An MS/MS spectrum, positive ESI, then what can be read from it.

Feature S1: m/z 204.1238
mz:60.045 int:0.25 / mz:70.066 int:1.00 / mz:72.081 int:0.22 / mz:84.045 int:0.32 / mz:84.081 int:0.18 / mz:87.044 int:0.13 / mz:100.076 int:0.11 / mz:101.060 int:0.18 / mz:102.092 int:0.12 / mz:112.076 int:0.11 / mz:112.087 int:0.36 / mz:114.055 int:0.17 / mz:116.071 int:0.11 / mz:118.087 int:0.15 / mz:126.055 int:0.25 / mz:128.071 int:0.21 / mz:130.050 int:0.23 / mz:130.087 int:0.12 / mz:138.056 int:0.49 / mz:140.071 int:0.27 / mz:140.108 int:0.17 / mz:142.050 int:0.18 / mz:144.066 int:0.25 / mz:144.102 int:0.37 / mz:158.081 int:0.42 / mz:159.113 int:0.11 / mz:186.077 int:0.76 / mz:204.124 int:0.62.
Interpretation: Fragments: 158.081 C7H12NO3+, 144.102 C7H14NO2+, 138.056 C7H8NO2+, 70.066 C4H8N+. The ion is C9H18NO4+. Likely class: Carboxylic acids and derivatives. Elutes at 0.3 min.

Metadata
Organism or sample type: Homo sapiens
MS platform: Q Exactive
Treatment: vegan diet
Material form: aqueous
Extract: methanol-water (1:1)
Method: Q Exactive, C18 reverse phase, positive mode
Material: feces
Data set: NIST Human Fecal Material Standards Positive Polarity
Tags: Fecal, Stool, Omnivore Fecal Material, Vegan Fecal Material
